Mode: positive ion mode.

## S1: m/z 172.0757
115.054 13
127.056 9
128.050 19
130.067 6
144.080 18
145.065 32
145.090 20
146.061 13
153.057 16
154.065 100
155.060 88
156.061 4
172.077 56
Likely formula C11H9NO ([M+H]+, ion C11H10NO+). Retention time: 245 s.
Peaks:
115.054 C9H7+ loss of C2H3NO
128.050 C9H6N+ loss of C2H4O
145.065 C10H9O+ loss of HCN
153.057 C11H7N+•
154.065 C11H8N+ loss of H2O
172.077 precursor
Structure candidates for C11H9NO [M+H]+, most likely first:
6-phenyl-1H-pyridin-2-one, O=c1cccc(-c2ccccc2)[nH]1 (0.08)
5-phenyl-1H-pyridin-2-one, O=c1ccc(-c2ccccc2)c[nH]1 (0.05)
something else (0.87)

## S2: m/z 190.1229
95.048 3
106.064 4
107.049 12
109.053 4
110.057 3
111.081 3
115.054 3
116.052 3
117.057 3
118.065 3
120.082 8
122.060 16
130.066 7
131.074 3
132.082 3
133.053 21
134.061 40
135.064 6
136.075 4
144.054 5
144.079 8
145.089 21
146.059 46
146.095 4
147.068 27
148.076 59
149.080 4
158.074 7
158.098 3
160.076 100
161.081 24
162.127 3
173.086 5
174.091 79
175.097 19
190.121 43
Likely formula C12H15NO ([M+H]+, ion C12H16NO+). Retention time: 167 s.
Peaks:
107.049 C7H7O+ loss of C5H9N
120.082 C8H10N+ loss of C4H6O
122.060 C7H8NO+ loss of C5H8
133.053 C8H7NO+•
134.061 C8H8NO+ loss of C4H8
145.089 C10H11N+•
147.068 C9H9NO+•
148.076 C9H10NO+ loss of C3H6
160.076 C10H10NO+ loss of C2H6
174.091 C11H12NO+ loss of CH4
190.121 precursor
Structure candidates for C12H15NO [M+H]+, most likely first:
2,2,4-trimethyl-1H-quinolin-6-ol, CC1=CC(C)(C)Nc2ccc(O)cc21 (0.32)
2,2,4-trimethyl-1H-quinolin-7-ol, CC1=CC(C)(C)Nc2cc(O)ccc21 (0.07)
something else (0.61)

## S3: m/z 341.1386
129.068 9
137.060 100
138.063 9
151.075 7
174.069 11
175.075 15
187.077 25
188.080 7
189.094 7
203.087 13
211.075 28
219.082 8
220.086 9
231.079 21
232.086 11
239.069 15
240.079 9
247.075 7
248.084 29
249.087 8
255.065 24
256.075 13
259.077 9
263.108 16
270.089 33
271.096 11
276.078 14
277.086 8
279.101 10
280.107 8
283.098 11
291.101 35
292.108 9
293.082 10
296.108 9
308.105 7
Ion formula C20H21O5+; adduct and structure open. Retention time: 291 s.
Peaks:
137.060 C8H9O2+
151.075 C9H11O2+
175.075 C11H11O2+
211.075 C14H11O2+
247.075 C17H11O2+ loss of C3H10O3
248.084 C17H12O2+•
255.065 C15H11O4+ loss of C5H10O
270.089 C16H14O4+•
271.096 C16H15O4+ loss of C4H6O
276.078 C18H12O3+•
277.086 C18H13O3+ loss of C2H8O2
279.101 C18H15O3+ loss of C2H6O2
291.101 C19H15O3+ loss of CH6O2

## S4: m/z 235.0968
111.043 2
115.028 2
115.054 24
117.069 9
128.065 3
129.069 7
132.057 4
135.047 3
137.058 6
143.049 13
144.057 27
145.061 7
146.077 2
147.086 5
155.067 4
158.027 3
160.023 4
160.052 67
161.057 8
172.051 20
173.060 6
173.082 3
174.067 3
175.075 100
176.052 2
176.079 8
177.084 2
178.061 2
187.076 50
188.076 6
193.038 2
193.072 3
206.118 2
Ion formula C13H15O4+; adduct and structure open. Retention time: 282 s.
Peaks:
115.054 C9H7+
117.069 C9H9+
143.049 C10H7O+ loss of C3H8O3
144.057 C10H8O+•
160.052 C10H8O2+•
172.051 C11H8O2+•
173.060 C11H9O2+ loss of C2H6O2
175.075 C11H11O2+ loss of C2H4O2
187.076 C12H11O2+ loss of CH4O2
Structure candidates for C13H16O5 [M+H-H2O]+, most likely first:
COc1cc(C2OCC3C(O)OCC23)ccc1O (in silico) (0.11)
something else (0.89)

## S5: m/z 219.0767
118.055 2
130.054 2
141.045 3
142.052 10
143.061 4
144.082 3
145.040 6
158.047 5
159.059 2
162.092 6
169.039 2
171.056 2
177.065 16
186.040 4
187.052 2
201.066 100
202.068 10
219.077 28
Likely formula C11H10N2O3 ([M+H]+, ion C11H11N2O3+). Retention time: 279 s.
Peaks:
143.061 C9H7N2+ loss of C2H4O3
145.040 C8H5N2O+ loss of C3H6O2
177.065 C9H9N2O2+ loss of C2H2O
201.066 C11H9N2O2+ loss of H2O
219.077 precursor

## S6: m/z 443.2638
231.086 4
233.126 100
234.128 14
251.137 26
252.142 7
Ion formula C22H36N4NaO4+; adduct and structure open. Retention time: 203 s.
Peaks:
233.126 C11H18N2NaO2+
251.137 C11H20N2NaO3+

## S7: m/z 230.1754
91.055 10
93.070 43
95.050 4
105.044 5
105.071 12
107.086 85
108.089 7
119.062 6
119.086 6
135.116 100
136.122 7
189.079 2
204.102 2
Likely formula C12H20O3 ([M+NH4]+, ion C12H24NO3+). Retention time: 304 s.
Peaks:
91.055 C7H7+
93.070 C7H9+
105.071 C8H9+
107.086 C8H11+
119.086 C9H11+
135.116 C10H15+ loss of C2H9NO3
Structure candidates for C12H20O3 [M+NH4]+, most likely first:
CC(=O)OC1CC(C(C)(C)O)CC=C1C (0.28)
CC(=O)OC1CC2C(CC1(C)O)C2(C)C (0.03)
something else (0.69)

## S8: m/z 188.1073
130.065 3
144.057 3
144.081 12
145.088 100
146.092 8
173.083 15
Likely formula C12H13NO ([M+H]+, ion C12H14NO+). Retention time: 280 s.
Peaks:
144.081 C10H10N+ loss of C2H4O
145.088 C10H11N+•
173.083 C11H11NO+•

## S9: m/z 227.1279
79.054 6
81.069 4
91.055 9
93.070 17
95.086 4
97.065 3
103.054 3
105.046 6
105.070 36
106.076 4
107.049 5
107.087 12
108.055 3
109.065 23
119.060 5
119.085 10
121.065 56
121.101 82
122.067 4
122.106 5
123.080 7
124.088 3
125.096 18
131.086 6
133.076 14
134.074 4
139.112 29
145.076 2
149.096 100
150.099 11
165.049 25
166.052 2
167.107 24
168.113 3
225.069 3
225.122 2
Likely formula C12H18O4 ([M+H]+, ion C12H19O4+). Retention time: 238 s.
Peaks:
79.054 C6H7+
93.070 C7H9+
105.070 C8H9+
107.049 C7H7O+
109.065 C7H9O+
119.085 C9H11+
121.065 C8H9O+
121.101 C9H13+
123.080 C8H11O+
125.096 C8H13O+
131.086 C10H11+ loss of C2H8O4
139.112 C9H15O+ loss of C3H4O3
149.096 C10H13O+ loss of C2H6O3
167.107 C10H15O2+ loss of C2H4O2

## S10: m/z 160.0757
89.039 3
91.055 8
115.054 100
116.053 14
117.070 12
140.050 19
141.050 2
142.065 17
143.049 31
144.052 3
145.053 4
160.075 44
Likely formula C10H9NO ([M+H]+, ion C10H10NO+). Retention time: 263 s.
Peaks:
91.055 C7H7+ loss of C3H3NO
115.054 C9H7+ loss of CH3NO
117.070 C9H9+ loss of HNCO
142.065 C10H8N+ loss of H2O
143.049 C10H7O+ loss of NH3
160.075 precursor

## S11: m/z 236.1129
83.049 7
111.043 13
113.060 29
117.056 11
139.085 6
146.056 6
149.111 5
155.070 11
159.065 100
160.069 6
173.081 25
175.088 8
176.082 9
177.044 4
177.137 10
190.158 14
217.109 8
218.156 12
Tentative composition C9H18NO6+. Retention time: 224 s.
Peaks:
83.049 C5H7O+
113.060 C6H9O2+
117.056 C8H7N+•
155.070 C8H11O3+ loss of CH7NO3
159.065 C7H11O4+ loss of C2H7NO2
173.081 C8H13O4+ loss of CH5NO2
Structure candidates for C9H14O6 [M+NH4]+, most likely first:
triacetin, CC(=O)OCC(COC(C)=O)OC(C)=O (0.23)
something else (0.77)

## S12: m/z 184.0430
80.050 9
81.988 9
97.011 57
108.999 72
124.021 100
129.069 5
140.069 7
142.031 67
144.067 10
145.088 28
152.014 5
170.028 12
Likely formula C8H9NO2S ([M+H]+, ion C8H10NO2S+). Retention time: 243 s.
Peaks:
80.050 C5H6N+
97.011 C5H5S+ loss of C3H5NO2
108.999 C5H3NS+•
124.021 C6H6NS+ loss of C2H4O2
142.031 C6H8NOS+ loss of C2H2O
170.028 C7H8NO2S+ loss of CH2
Structure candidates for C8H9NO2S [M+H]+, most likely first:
methyl 5-methylsulfanylpyridine-2-carboxylate, COC(=O)c1ccc(SC)cn1 (0.13)
something else (0.87)

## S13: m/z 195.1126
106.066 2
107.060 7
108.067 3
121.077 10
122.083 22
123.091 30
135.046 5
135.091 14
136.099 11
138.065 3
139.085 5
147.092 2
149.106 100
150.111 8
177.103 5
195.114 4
Likely formula C10H14N2O2 ([M+H]+, ion C10H15N2O2+). Likely class: Diazines. Retention time: 192 s.
Peaks:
107.060 C6H7N2+ loss of C4H8O2
121.077 C7H9N2+ loss of C3H6O2
122.083 C7H10N2+•
123.091 C7H11N2+ loss of C3H4O2
135.091 C8H11N2+ loss of C2H4O2
136.099 C8H12N2+•
149.106 C9H13N2+ loss of CH2O2
177.103 C10H13N2O+ loss of H2O
195.114 precursor
Structure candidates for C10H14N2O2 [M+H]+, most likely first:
4-(5,6-dimethylpyrazin-2-yl)butanoic acid, Cc1ncc(CCCC(=O)O)nc1C (0.10)
Cc1cnc(C)c(CCCC(=O)O)n1 (in silico) (0.07)
Cc1cnc(CCCC(=O)O)c(C)n1 (in silico) (0.04)
something else (0.79)

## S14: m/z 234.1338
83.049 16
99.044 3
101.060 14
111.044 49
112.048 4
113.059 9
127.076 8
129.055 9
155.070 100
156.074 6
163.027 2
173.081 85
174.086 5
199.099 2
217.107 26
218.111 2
Ion formula C10H20NO5+; adduct and structure open. Retention time: 209 s.
Peaks:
83.049 C5H7O+
101.060 C5H9O2+
111.044 C6H7O2+
113.059 C6H9O2+
127.076 C7H11O2+
129.055 C6H9O3+
155.070 C8H11O3+ loss of C2H9NO2
173.081 C8H13O4+ loss of C2H7NO
217.107 C10H17O5+ loss of NH3

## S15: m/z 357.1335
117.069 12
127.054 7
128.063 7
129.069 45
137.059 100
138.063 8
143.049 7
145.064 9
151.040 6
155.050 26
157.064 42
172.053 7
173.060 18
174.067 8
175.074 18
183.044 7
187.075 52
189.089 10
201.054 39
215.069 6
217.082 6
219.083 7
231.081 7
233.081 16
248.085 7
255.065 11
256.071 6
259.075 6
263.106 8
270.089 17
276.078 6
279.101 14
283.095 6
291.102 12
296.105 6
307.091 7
Likely formula C20H20O6 ([M+H]+, ion C20H21O6+). Retention time: 291 s.
Peaks:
117.069 C9H9+
127.054 C10H7+
129.069 C10H9+
137.059 C8H9O2+
143.049 C10H7O+
145.064 C10H9O+
157.064 C11H9O+
173.060 C11H9O2+
183.044 C12H7O2+
187.075 C12H11O2+
201.054 C12H9O3+
231.081 C17H11O+
233.081 C13H13O4+
255.065 C15H11O4+
259.075 C18H11O2+ loss of C2H10O4
263.106 C18H15O2+ loss of C2H6O4
270.089 C16H14O4+•
279.101 C18H15O3+ loss of C2H6O3
291.102 C19H15O3+ loss of CH6O3
Structure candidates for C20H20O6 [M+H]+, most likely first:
Conidendrin, COc1cc(C2c3cc(O)c(OC)cc3CC3C(=O)OCC32)ccc1O (0.27)
3,4-bis[(4-hydroxy-3-methoxyphenyl)methyl]-2H-furan-5-one, COc1cc(CC2=C(Cc3ccc(O)c(OC)c3)C(=O)OC2)ccc1O (0.18)
C=C1C(=O)OCC1C(c1ccc(O)c(OC)c1)c1ccc(O)c(OC)c1 (0.17)
COc1cc(C2c3cc(O)c(OC)cc3C=C(CO)C2C=O)ccc1O (0.06)
something else (0.32)

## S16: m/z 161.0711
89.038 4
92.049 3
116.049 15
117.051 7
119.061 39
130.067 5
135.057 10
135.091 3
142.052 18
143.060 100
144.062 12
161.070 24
Likely formula C9H8N2O ([M+H]+, ion C9H9N2O+). Retention time: 32 s.
Peaks:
89.038 C7H5+ loss of C2H4N2O
116.049 C8H6N+ loss of CH3NO
119.061 C7H7N2+ loss of C2H2O
142.052 C9H6N2+•
143.060 C9H7N2+ loss of H2O
161.070 precursor
Structure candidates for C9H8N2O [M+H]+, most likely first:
1-(1H-benzimidazol-4-yl)ethanone, CC(=O)c1cccc2[nH]cnc12 (0.21)
something else (0.79)

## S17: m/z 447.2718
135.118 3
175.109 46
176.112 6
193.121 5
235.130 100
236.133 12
Ion formula C24H40NaO6+; adduct and structure open. Retention time: 304 s.
Peaks:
175.109 C10H16NaO+
193.121 C10H18NaO2+
235.130 C12H20NaO3+

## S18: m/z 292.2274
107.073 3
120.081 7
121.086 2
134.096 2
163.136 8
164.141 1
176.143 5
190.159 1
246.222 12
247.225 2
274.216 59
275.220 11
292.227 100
Likely formula C18H29NO2 ([M+H]+, ion C18H30NO2+). Retention time: 284 s.
Peaks:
120.081 C8H10N+
163.136 C11H17N+•
176.143 C12H18N+
246.222 C17H28N+ loss of CH2O2
274.216 C18H28NO+ loss of H2O
292.227 precursor

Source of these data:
Source given for the study: food metagenome
Mass spectrometer: maXis
Study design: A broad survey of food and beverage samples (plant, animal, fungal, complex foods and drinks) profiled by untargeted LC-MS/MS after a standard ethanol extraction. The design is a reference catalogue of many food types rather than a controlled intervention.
This injection: extract: ethanol-water (19:1); food category: food_source_plant; method: C18 reverse phase UHPLC, ESI positive, Bruker maXis impact HD; setting: solid material, frozen; material: Sesame_oil
Data set: GFOP - Food - Beverage - Data set 1
Tags: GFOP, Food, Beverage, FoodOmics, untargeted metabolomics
